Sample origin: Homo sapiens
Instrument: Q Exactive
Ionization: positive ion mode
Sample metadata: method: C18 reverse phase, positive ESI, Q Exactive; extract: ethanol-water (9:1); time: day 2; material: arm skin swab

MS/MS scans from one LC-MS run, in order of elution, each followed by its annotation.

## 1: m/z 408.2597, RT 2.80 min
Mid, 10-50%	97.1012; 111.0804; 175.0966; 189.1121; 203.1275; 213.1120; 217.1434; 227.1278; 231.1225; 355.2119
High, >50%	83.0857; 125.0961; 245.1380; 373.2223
Ion C19H38NO8+, likely [M+NH4]+ of C19H34O8; structure open. Confidence 0.99.
Assigned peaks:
- 83.0857: C6H11+
- 97.1012: C7H13+
- 111.0804: C7H11O+
- 175.0966: C8H15O4+
- 189.1121: C9H17O4+
- 203.1275: C10H19O4+
- 213.1120: C11H17O4+
- 217.1434: C11H21O4+
- 231.1225: C11H19O5+
- 245.1380: C12H21O5+
- 355.2119: C19H31O6+ (2 H2O + NH3 lost)
- 373.2223: C19H33O7+ (H2O + NH3 lost)

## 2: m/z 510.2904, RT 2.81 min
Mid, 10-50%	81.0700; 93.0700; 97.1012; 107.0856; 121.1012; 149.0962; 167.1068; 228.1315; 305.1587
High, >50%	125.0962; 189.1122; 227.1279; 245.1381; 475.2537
Ion C23H44NO11+, likely [M+NH4]+ of C23H40O11; structure open. Confidence 1.00.
Assigned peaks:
- 81.0700: C6H9+
- 93.0700: C7H9+
- 97.1012: C7H13+
- 107.0856: C8H11+
- 149.0962: C10H13O+
- 167.1068: C10H15O2+
- 189.1122: C9H17O4+
- 227.1279: C12H19O4+
- 245.1381: C12H21O5+
- 305.1587: C14H25O7+
- 475.2537: C23H39O10+ (H2O + NH3 lost)

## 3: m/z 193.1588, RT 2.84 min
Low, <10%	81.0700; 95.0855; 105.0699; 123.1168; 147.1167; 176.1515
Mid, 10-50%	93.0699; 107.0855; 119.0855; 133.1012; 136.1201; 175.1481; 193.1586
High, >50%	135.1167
Ion formula C13H21O+; adduct and structure open. Confidence 1.00.
Assigned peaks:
- 81.0700: C6H9+
- 93.0699: C7H9+
- 95.0855: C7H11+ (C6H10O lost)
- 105.0699: C8H9+ (C5H12O lost)
- 107.0855: C8H11+ (C5H10O lost)
- 119.0855: C9H11+ (C4H10O lost)
- 123.1168: C9H15+ (C4H6O lost)
- 133.1012: C10H13+ (C3H8O lost)
- 135.1167: C10H15+ (C3H6O lost)
- 147.1167: C11H15+ (C2H6O lost)
- 175.1481: C13H19+ (H2O lost)
- 193.1586: C13H21O+ precursor

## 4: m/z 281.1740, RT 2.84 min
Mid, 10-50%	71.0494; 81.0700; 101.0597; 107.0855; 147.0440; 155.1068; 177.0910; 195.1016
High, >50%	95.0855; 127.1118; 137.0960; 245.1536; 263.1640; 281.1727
Ion formula C16H25O4+; adduct and structure open. Confidence 1.00.
Assigned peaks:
- 71.0494: C4H7O+
- 81.0700: C6H9+
- 95.0855: C7H11+
- 101.0597: C5H9O2+
- 107.0855: C8H11+
- 127.1118: C8H15O+
- 137.0960: C9H13O+
- 147.0440: C9H7O2+
- 155.1068: C9H15O2+
- 177.0910: C11H13O2+
- 195.1016: C11H15O3+ (C5H10O lost)
- 245.1536: C16H21O2+ (2 H2O lost)
- 263.1640: C16H23O3+ (H2O lost)
- 281.1727: C16H25O4+ precursor

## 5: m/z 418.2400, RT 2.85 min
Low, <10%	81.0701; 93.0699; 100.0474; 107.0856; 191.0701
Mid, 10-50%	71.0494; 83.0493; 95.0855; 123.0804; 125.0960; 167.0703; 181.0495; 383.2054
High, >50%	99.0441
Ion C20H36NO8+, likely [M+NH4]+ of C20H32O8; structure open. Confidence 0.92.
Assigned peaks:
- 71.0494: C4H7O+
- 81.0701: C6H9+
- 83.0493: C5H7O+
- 93.0699: C7H9+
- 95.0855: C7H11+
- 99.0441: C5H7O2+
- 107.0856: C8H11+
- 167.0703: C9H11O3+
- 181.0495: C9H9O4+
- 191.0701: C11H11O3+
- 383.2054: C20H31O7+ (H2O + NH3 lost)

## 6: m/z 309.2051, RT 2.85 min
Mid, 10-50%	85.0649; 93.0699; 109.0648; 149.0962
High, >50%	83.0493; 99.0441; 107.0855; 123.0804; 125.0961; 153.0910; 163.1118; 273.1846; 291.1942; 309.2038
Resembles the [M+H-H2O]+ spectrum of FA 18:3;O2 (m/z 293.2111); the precursor differs by +O. Ion formula C18H29O4+. The formula is firmer than the structure.
Assigned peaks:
- 83.0493: C5H7O+
- 85.0649: C5H9O+
- 93.0699: C7H9+
- 99.0441: C5H7O2+
- 107.0855: C8H11+
- 109.0648: C7H9O+
- 149.0962: C10H13O+
- 153.0910: C9H13O2+
- 163.1118: C11H15O+
- 291.1942: C18H27O3+ (H2O lost)
- 309.2038: C18H29O4+ precursor

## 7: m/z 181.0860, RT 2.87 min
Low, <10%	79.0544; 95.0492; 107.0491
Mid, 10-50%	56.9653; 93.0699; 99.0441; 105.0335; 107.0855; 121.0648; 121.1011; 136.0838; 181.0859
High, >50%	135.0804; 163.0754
Ion formula C10H13O3+; adduct and structure open. Confidence 1.00.
Assigned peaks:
- 79.0544: C6H7+
- 93.0699: C7H9+ (C3H4O3 lost)
- 95.0492: C6H7O+ (C4H6O2 lost)
- 99.0441: C5H7O2+ (C5H6O lost)
- 105.0335: C7H5O+ (C3H8O2 lost)
- 107.0491: C7H7O+ (C3H6O2 lost)
- 107.0855: C8H11+ (C2H2O3 lost)
- 121.0648: C8H9O+ (C2H4O2 lost)
- 135.0804: C9H11O+ (CH2O2 lost)
- 163.0754: C10H11O2+ (H2O lost)
- 181.0859: C10H13O3+ precursor

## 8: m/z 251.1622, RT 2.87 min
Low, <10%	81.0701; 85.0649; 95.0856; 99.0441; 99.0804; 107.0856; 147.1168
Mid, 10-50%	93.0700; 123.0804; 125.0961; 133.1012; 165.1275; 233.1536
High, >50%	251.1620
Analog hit: Dihydroartemisinin | CC1CCC2C(C)C(O)OC3OC4(C)CCC1C32OO4 | [M+H-2H2O]+ | delta +2.0157 | +H2. That gives C15H23O3+. The link is tentative.
Assigned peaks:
- 81.0701: C6H9+
- 85.0649: C5H9O+
- 93.0700: C7H9+
- 95.0856: C7H11+
- 99.0804: C6H11O+
- 107.0856: C8H11+
- 133.1012: C10H13+
- 147.1168: C11H15+
- 165.1275: C11H17O+ (C4H6O2 lost)
- 233.1536: C15H21O2+ (H2O lost)
- 251.1620: C15H23O3+ precursor

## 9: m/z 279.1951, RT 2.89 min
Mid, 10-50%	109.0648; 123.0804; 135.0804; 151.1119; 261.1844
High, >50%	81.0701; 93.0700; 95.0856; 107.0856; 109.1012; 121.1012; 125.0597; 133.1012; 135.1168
Ion C17H27O3+, likely [M+H]+ of C17H26O3; structure open. Confidence 0.89.
Assigned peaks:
- 81.0701: C6H9+
- 93.0700: C7H9+
- 95.0856: C7H11+
- 107.0856: C8H11+
- 109.0648: C7H9O+
- 109.1012: C8H13+
- 125.0597: C7H9O2+
- 133.1012: C10H13+
- 135.0804: C9H11O+
- 135.1168: C10H15+
- 151.1119: C10H15O+
- 261.1844: C17H25O2+ (H2O lost)

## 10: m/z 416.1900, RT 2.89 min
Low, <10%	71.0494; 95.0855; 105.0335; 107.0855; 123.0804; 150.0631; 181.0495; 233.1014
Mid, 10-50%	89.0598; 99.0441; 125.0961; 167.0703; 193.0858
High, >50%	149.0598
Ion C19H30NO9+, likely [M+NH4]+ of C19H26O9; structure open. Class: Benzene and substituted derivatives. Confidence 0.94.
Assigned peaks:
- 71.0494: C4H7O+
- 89.0598: C4H9O2+
- 95.0855: C7H11+
- 99.0441: C5H7O2+
- 105.0335: C7H5O+
- 107.0855: C8H11+
- 149.0598: C9H9O2+
- 167.0703: C9H11O3+
- 181.0495: C9H9O4+
- 193.0858: C11H13O3+
- 233.1014: C10H17O6+
Chance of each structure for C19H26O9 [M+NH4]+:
- 0.11 O=C(CCC(=O)OCCOCCOC(=O)c1ccccc1)OCCOCCO (in silico)
- 0.89 other

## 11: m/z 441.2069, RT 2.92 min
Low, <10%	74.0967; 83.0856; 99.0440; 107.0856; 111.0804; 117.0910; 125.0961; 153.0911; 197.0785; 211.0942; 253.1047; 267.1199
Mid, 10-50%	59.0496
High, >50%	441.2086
Ion C20H34NaO9+, likely [M+Na]+ of C20H34O9; structure open. Confidence 0.95.
Assigned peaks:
- 59.0496: C3H7O+
- 83.0856: C6H11+
- 99.0440: C5H7O2+
- 107.0856: C8H11+
- 111.0804: C7H11O+
- 117.0910: C6H13O2+
- 153.0911: C9H13O2+
- 197.0785: C8H14NaO4+
- 211.0942: C9H16NaO4+
- 253.1047: C11H18NaO5+
- 267.1199: C12H20NaO5+
- 441.2086: C20H34NaO9+ precursor

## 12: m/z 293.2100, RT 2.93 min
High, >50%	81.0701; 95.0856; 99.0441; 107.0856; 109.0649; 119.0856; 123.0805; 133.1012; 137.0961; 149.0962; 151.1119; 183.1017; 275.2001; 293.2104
Ion formula C18H29O3+; adduct and structure open. Confidence 1.00.
Assigned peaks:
- 81.0701: C6H9+
- 95.0856: C7H11+
- 99.0441: C5H7O2+
- 107.0856: C8H11+
- 109.0649: C7H9O+
- 119.0856: C9H11+
- 133.1012: C10H13+
- 137.0961: C9H13O+
- 149.0962: C10H13O+
- 151.1119: C10H15O+
- 183.1017: C10H15O3+
- 275.2001: C18H27O2+ (H2O lost)
- 293.2104: C18H29O3+ precursor

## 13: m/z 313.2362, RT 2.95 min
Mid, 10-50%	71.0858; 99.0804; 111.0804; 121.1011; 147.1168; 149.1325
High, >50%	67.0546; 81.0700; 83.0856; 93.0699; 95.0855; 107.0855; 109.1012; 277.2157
Ion formula C18H33O4+; adduct and structure open. Confidence 1.00.
Assigned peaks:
- 67.0546: C5H7+
- 71.0858: C5H11+
- 81.0700: C6H9+
- 83.0856: C6H11+
- 93.0699: C7H9+
- 95.0855: C7H11+
- 99.0804: C6H11O+
- 107.0855: C8H11+
- 109.1012: C8H13+
- 111.0804: C7H11O+
- 147.1168: C11H15+
- 149.1325: C11H17+
- 277.2157: C18H29O2+ (2 H2O lost)

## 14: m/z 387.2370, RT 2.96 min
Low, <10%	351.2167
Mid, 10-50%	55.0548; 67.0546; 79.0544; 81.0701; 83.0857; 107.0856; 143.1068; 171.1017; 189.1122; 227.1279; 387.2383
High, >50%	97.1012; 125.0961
Ion formula C20H35O7+; adduct and structure open. Confidence 1.00.
Assigned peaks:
- 55.0548: C4H7+
- 67.0546: C5H7+
- 79.0544: C6H7+
- 81.0701: C6H9+
- 83.0857: C6H11+
- 97.1012: C7H13+
- 107.0856: C8H11+
- 143.1068: C8H15O2+
- 171.1017: C9H15O3+
- 189.1122: C9H17O4+
- 227.1279: C12H19O4+
- 351.2167: C20H31O5+ (2 H2O lost)
- 387.2383: C20H35O7+ precursor

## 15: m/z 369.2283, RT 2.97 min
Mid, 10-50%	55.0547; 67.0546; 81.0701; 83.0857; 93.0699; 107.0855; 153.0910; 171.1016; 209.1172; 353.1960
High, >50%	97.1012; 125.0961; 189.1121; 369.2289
Ion formula C20H33O6+; adduct and structure open. Confidence 1.00.
Assigned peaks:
- 55.0547: C4H7+
- 67.0546: C5H7+
- 81.0701: C6H9+
- 83.0857: C6H11+
- 93.0699: C7H9+
- 97.1012: C7H13+
- 107.0855: C8H11+
- 153.0910: C9H13O2+
- 171.1016: C9H15O3+
- 189.1121: C9H17O4+
- 209.1172: C12H17O3+
- 353.1960: C19H29O6+ (CH4 lost)
- 369.2289: C20H33O6+ precursor

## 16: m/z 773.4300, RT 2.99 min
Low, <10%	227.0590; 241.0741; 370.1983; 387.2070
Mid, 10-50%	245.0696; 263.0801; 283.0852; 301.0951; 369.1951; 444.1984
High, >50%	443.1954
No confident match or formula.

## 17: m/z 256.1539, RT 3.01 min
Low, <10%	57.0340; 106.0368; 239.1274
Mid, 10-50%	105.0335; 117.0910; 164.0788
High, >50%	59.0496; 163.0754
Ion C13H22NO4+, likely [M+NH4]+ of C13H18O4; structure open. Confidence 0.99.
Assigned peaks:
- 59.0496: C3H7O+
- 105.0335: C7H5O+
- 117.0910: C6H13O2+
- 163.0754: C10H11O2+ (C3H11NO2 lost)
Chance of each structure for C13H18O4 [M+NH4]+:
- 0.13 1-(2-hydroxypropoxy)propan-2-yl benzoate, CC(O)COCC(C)OC(=O)c1ccccc1
- 0.10 1-(1-hydroxypropan-2-yloxy)propan-2-yl benzoate, CC(CO)OCC(C)OC(=O)c1ccccc1
- 0.04 2-(2-hydroxypropoxy)propyl benzoate, CC(O)COC(C)COC(=O)c1ccccc1
- 0.03 2-(1-hydroxypropan-2-yloxy)propyl benzoate, CC(CO)OC(C)COC(=O)c1ccccc1
- 0.70 other

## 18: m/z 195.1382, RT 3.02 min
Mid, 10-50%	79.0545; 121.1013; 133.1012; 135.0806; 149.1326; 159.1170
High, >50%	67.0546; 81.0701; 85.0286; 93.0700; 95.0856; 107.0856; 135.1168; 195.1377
Ion formula C12H19O2+; adduct and structure open. Confidence 1.00.
Assigned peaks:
- 67.0546: C5H7+
- 79.0545: C6H7+
- 81.0701: C6H9+
- 85.0286: C4H5O2+
- 93.0700: C7H9+
- 95.0856: C7H11+
- 107.0856: C8H11+ (C4H8O2 lost)
- 133.1012: C10H13+ (C2H6O2 lost)
- 135.0806: C9H11O+ (C3H8O lost)
- 135.1168: C10H15+ (C2H4O2 lost)
- 149.1326: C11H17+ (CH2O2 lost)
- 159.1170: C12H15+ (2 H2O lost)
- 195.1377: C12H19O2+ precursor

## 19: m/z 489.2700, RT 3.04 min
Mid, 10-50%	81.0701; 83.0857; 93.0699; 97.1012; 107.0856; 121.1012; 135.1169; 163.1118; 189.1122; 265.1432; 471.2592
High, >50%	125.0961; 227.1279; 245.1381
Ion formula C24H41O10+; adduct and structure open. Confidence 0.98.
Assigned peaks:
- 81.0701: C6H9+
- 83.0857: C6H11+
- 93.0699: C7H9+
- 97.1012: C7H13+
- 107.0856: C8H11+
- 135.1169: C10H15+
- 163.1118: C11H15O+
- 189.1122: C9H17O4+
- 227.1279: C12H19O4+
- 245.1381: C12H21O5+
- 265.1432: C15H21O4+
- 471.2592: C24H39O9+ (H2O lost)

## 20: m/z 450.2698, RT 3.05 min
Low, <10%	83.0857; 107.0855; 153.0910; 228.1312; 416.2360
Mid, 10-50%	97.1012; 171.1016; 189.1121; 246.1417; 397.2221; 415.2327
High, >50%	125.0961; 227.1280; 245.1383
Tentative composition C21H40NO9+.
Assigned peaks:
- 83.0857: C6H11+
- 97.1012: C7H13+
- 107.0855: C8H11+
- 153.0910: C9H13O2+
- 171.1016: C9H15O3+
- 189.1121: C9H17O4+
- 227.1280: C12H19O4+
- 245.1383: C12H21O5+
- 397.2221: C21H33O7+ (2 H2O + NH3 lost)
- 415.2327: C21H35O8+ (H2O + NH3 lost)

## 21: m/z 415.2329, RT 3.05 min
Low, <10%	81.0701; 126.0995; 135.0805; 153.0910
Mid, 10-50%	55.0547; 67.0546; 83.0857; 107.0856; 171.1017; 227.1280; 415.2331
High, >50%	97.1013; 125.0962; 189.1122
Ion formula C21H35O8+; adduct and structure open. Confidence 0.94.
Assigned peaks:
- 55.0547: C4H7+
- 67.0546: C5H7+
- 81.0701: C6H9+
- 83.0857: C6H11+
- 97.1013: C7H13+
- 107.0856: C8H11+
- 135.0805: C9H11O+
- 153.0910: C9H13O2+
- 171.1017: C9H15O3+
- 189.1122: C9H17O4+
- 227.1280: C12H19O4+
- 415.2331: C21H35O8+ precursor

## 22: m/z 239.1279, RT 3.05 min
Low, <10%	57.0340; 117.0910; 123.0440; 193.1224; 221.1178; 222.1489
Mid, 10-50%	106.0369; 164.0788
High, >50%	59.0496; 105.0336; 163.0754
Ion C13H19O4+, likely [M+H]+ of C13H18O4; structure open. Confidence 0.99.
Assigned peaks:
- 57.0340: C3H5O+
- 59.0496: C3H7O+
- 105.0336: C7H5O+
- 117.0910: C6H13O2+
- 163.0754: C10H11O2+ (C3H8O2 lost)
- 221.1178: C13H17O3+ (H2O lost)
Chance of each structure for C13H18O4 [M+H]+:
- 0.10 1-(2-hydroxypropoxy)propan-2-yl benzoate, CC(O)COCC(C)OC(=O)c1ccccc1
- 0.90 other

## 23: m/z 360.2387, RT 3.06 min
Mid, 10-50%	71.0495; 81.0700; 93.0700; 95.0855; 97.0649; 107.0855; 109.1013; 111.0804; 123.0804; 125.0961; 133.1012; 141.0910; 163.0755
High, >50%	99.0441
Ion C18H34NO6+, likely [M+NH4]+ of C18H30O6; structure open. Confidence 0.98.
Assigned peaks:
- 71.0495: C4H7O+
- 81.0700: C6H9+
- 93.0700: C7H9+
- 95.0855: C7H11+
- 97.0649: C6H9O+
- 99.0441: C5H7O2+
- 107.0855: C8H11+
- 109.1013: C8H13+
- 111.0804: C7H11O+
- 133.1012: C10H13+
- 141.0910: C8H13O2+
- 163.0755: C10H11O2+

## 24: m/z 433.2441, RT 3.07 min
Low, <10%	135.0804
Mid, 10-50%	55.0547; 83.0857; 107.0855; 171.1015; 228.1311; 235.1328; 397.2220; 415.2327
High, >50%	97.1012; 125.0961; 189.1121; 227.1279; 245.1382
Tentative composition C21H37O9+.
Assigned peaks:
- 55.0547: C4H7+
- 83.0857: C6H11+
- 97.1012: C7H13+
- 107.0855: C8H11+
- 135.0804: C9H11O+
- 171.1015: C9H15O3+
- 189.1121: C9H17O4+
- 227.1279: C12H19O4+
- 235.1328: C14H19O3+
- 245.1382: C12H21O5+
- 397.2220: C21H33O7+ (2 H2O lost)
- 415.2327: C21H35O8+ (H2O lost)

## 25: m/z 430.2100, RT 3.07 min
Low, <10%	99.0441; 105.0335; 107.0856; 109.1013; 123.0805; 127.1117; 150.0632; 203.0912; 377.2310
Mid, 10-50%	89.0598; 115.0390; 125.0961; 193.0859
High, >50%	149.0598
Ion C20H32NO9+, likely [M+NH4]+ of C20H28O9; structure open. Confidence 0.94.
Assigned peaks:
- 89.0598: C4H9O2+
- 99.0441: C5H7O2+
- 105.0335: C7H5O+
- 107.0856: C8H11+
- 109.1013: C8H13+
- 115.0390: C5H7O3+
- 127.1117: C8H15O+
- 149.0598: C9H9O2+
- 193.0859: C11H13O3+
- 203.0912: C9H15O5+
Chance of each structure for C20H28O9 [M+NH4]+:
- 0.13 O=C(CCCC(=O)OCCOCCOC(=O)c1ccccc1)OCCOCCO (in silico)
- 0.87 other

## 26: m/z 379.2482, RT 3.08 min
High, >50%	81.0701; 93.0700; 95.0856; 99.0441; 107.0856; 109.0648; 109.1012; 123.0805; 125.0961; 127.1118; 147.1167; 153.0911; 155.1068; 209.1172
Ion C22H35O5+, likely [M+H]+ of C22H34O5; structure open. Confidence 0.82.
Assigned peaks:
- 81.0701: C6H9+
- 93.0700: C7H9+
- 95.0856: C7H11+
- 99.0441: C5H7O2+
- 107.0856: C8H11+
- 109.0648: C7H9O+
- 109.1012: C8H13+
- 127.1118: C8H15O+
- 147.1167: C11H15+
- 153.0911: C9H13O2+
- 155.1068: C9H15O2+
- 209.1172: C12H17O3+

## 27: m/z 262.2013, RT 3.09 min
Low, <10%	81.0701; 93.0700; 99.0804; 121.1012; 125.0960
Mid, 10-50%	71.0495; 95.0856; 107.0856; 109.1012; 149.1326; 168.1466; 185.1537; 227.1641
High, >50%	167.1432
Ion C13H28NO4+, likely [M+NH4]+ of C13H24O4; structure open. Confidence 0.93.
Assigned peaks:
- 71.0495: C4H7O+
- 81.0701: C6H9+
- 93.0700: C7H9+
- 95.0856: C7H11+
- 99.0804: C6H11O+
- 107.0856: C8H11+
- 109.1012: C8H13+
- 149.1326: C11H17+
- 167.1432: C11H19O+ (C2H9NO3 lost)
- 185.1537: C11H21O2+ (C2H7NO2 lost)
- 227.1641: C13H23O3+ (H2O + NH3 lost)

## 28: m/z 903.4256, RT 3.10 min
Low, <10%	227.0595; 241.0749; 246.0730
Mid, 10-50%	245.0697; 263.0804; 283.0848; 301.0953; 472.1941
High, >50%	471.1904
Not annotated.

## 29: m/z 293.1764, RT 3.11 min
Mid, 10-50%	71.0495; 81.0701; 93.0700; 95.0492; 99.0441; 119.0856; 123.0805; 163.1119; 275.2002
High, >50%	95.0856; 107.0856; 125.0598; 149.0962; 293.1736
Ion formula C17H25O4+; adduct and structure open. Confidence 0.99.
Assigned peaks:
- 71.0495: C4H7O+
- 81.0701: C6H9+
- 93.0700: C7H9+
- 95.0492: C6H7O+
- 95.0856: C7H11+
- 99.0441: C5H7O2+
- 107.0856: C8H11+
- 119.0856: C9H11+
- 125.0598: C7H9O2+
- 149.0962: C10H13O+
- 163.1119: C11H15O+
- 293.1736: C17H25O4+ precursor

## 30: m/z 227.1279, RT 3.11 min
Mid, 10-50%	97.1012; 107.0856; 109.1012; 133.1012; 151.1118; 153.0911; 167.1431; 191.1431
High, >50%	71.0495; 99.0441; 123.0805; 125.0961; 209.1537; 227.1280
Ion formula C12H19O4+; adduct and structure open. Confidence 0.98.
Assigned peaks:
- 71.0495: C4H7O+
- 97.1012: C7H13+
- 99.0441: C5H7O2+
- 107.0856: C8H11+
- 109.1012: C8H13+
- 133.1012: C10H13+ (C2H6O4 lost)
- 151.1118: C10H15O+ (C2H4O3 lost)
- 153.0911: C9H13O2+ (C3H6O2 lost)
- 227.1280: C12H19O4+ precursor

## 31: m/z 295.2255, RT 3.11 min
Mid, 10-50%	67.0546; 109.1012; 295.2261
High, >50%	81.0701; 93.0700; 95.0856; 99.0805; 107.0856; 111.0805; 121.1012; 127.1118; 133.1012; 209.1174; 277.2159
Ion formula C18H31O3+; adduct and structure open. Confidence 1.00.
Assigned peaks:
- 67.0546: C5H7+
- 81.0701: C6H9+
- 93.0700: C7H9+
- 95.0856: C7H11+
- 99.0805: C6H11O+
- 107.0856: C8H11+
- 109.1012: C8H13+
- 111.0805: C7H11O+
- 127.1118: C8H15O+
- 133.1012: C10H13+
- 209.1174: C12H17O3+ (C6H14 lost)
- 277.2159: C18H29O2+ (H2O lost)
- 295.2261: C18H31O3+ precursor

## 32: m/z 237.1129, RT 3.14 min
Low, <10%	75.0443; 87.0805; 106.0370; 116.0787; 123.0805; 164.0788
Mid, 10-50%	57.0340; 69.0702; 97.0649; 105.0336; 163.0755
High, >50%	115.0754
Ion C13H17O4+, likely [M+H]+ of C13H16O4; structure open. Class: Benzene and substituted derivatives. Confidence 0.93.
Assigned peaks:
- 57.0340: C3H5O+
- 69.0702: C5H9+
- 75.0443: C3H7O2+
- 87.0805: C5H11O+
- 97.0649: C6H9O+
- 105.0336: C7H5O+
- 115.0754: C6H11O2+
- 163.0755: C10H11O2+ (C3H6O2 lost)

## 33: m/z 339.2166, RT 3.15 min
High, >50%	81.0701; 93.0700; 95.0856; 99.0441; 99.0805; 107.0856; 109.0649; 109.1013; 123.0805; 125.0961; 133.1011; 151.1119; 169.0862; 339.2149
Ion formula C19H31O5+; adduct and structure open. Confidence 1.00.
Assigned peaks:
- 81.0701: C6H9+
- 93.0700: C7H9+
- 95.0856: C7H11+
- 99.0441: C5H7O2+
- 99.0805: C6H11O+
- 107.0856: C8H11+
- 109.0649: C7H9O+
- 109.1013: C8H13+
- 133.1011: C10H13+
- 151.1119: C10H15O+
- 169.0862: C9H13O3+
- 339.2149: C19H31O5+ precursor
